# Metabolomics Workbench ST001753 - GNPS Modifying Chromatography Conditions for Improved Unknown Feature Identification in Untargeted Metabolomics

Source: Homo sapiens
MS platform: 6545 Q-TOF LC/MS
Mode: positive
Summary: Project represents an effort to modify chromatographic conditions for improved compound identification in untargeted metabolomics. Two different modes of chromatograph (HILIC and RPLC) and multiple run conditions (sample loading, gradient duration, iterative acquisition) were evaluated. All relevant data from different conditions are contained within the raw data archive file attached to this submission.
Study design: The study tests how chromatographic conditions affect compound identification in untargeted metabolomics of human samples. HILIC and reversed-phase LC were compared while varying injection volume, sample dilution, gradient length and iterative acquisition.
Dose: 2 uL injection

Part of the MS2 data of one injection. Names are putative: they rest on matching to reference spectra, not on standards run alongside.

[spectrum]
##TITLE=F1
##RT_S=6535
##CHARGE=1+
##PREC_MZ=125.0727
42.0340; 492 [C2H4N+ (C4H5NO lost)]
44.0132; 104 [CH2NO+ (C5H7N lost)]
55.0534; 92 [C4H7+ (C2H2N2O lost)]
67.0294; 83 [C3H3N2+ (C3H6O lost)]
69.0689; 82 [C5H9+ (CN2O lost)]
79.0532; 106
84.0438; 1000 [C4H6NO+ (C2H3N lost)]
95.0481; 109
107.0596; 164 [C6H7N2+ (H2O lost)]
125.0700; 178 [C6H9N2O+ precursor]
Interpretation: Ion formula C6H9N2O+; adduct and structure open. (p = 0.92)

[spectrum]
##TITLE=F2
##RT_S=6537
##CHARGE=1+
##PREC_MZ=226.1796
55.0539; 736 [C4H7+]
57.0708; 215 [C4H9+]
81.0699; 663 [C6H9+]
87.0787; 267
91.0521; 205
95.0849; 1000 [C7H11+]
107.0845; 493 [C8H11+]
121.0998; 229
135.0803; 264
156.1773; 249
Interpretation: Ion formula C13H24NO2+; adduct and structure open. (p = 1.00)

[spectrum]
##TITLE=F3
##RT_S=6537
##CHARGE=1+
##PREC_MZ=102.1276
41.0379; 224 [C3H5+ (C3H11N lost)]
43.0543; 1000 [C3H7+ (C3H9N lost)]
57.0698; 253 [C4H9+ (C2H7N lost)]
58.0633; 52
60.0814; 490 [C3H10N+ (C3H6 lost)]
74.0963; 293 [C4H12N+ (C2H4 lost)]
102.1256; 456
Interpretation: Ion formula C6H16N+; adduct and structure open. (p = 1.00)

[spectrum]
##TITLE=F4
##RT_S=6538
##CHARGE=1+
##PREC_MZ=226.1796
67.0539; 696 [C5H7+]
72.0810; 274 [C4H10N+]
79.0531; 283 [C6H7+]
81.0698; 1000 [C6H9+]
93.0694; 645 [C7H9+]
95.0865; 742
97.0644; 353 [C6H9O+]
109.0988; 286
114.0900; 305
135.1165; 293 [C10H15+ (C3H9NO2 lost)]
Interpretation: Ion formula C13H24NO2+; adduct and structure open. (p = 1.00)

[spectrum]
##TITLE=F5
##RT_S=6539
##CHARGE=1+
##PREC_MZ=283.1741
45.0339; 1000 [C2H5O+]
69.0315; 33
73.0399; 32
81.0075; 58
85.0982; 49
89.0600; 764 [C4H9O2+]
121.1012; 57 [C9H13+]
133.0852; 120 [C6H13O3+]
143.0849; 39
177.0871; 111
Interpretation: Hexaethylene glycol, OCCOCCOCCOCCOCCOCCO or a close isomer (C12H26O7, [M+H]+). Class: Organooxygen compounds. (p = 0.94).
Chance of each structure for C12H26O7 [M+H]+: Hexaethylene glycol, OCCOCCOCCOCCOCCOCCO (47%); other (53%)

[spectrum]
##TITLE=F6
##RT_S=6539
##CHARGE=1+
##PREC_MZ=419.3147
43.0537; 63 [C3H7+]
45.0448; 81
57.0701; 526 [C4H9+]
59.0485; 74
71.0858; 1000 [C5H11+]
85.1018; 925 [C6H13+]
127.1434; 94
149.0217; 618
167.0313; 62
419.3163; 78 [C26H43O4+ precursor]
Interpretation: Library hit: Bis(3,5,5-trimethylhexyl) phthalate; C26H42O4; [M+H]+; CC(CCOC(=O)c1ccccc1C(=O)OCCC(C)CC(C)(C)C)CC(C)(C)C. Alternative with the same formula: Maxacalcitol (C=C1C(=CC=C2CCCC3(C)C2CCC3C(C)OCCC(C)(C)O)CC(O)CC1O).

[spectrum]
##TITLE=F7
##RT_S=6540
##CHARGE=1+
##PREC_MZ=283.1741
45.0337; 1000 [C2H5O+]
57.0709; 62
73.0386; 44
89.0598; 442 [C4H9O2+]
90.0600; 58
96.0543; 36
133.0846; 135 [C6H13O3+]
134.0871; 50
177.0846; 102
177.1112; 85 [C8H17O4+]
Interpretation: Hexaethylene glycol, OCCOCCOCCOCCOCCOCCO or a close isomer (C12H26O7, [M+H]+). Class: Organooxygen compounds. (p = 0.94).
Chance of each structure for C12H26O7 [M+H]+: Hexaethylene glycol, OCCOCCOCCOCCOCCOCCO (47%); other (53%)

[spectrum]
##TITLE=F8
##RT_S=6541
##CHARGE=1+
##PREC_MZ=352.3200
43.0187; 321 [C2H3O+]
57.0341; 329 [C3H5O+]
67.0541; 1000 [C5H7+]
72.0815; 373 [C4H10N+]
81.0700; 773 [C6H9+]
87.0445; 334 [C4H7O2+]
125.0952; 318 [C8H13O+]
195.1381; 378 [C12H19O2+]
199.0372; 344
335.2949; 319 [C22H39O2+ (NH3 lost)]
Interpretation: Likely formula C22H41NO2 ([M+H]+, ion C22H42NO2+). (p = 0.92)
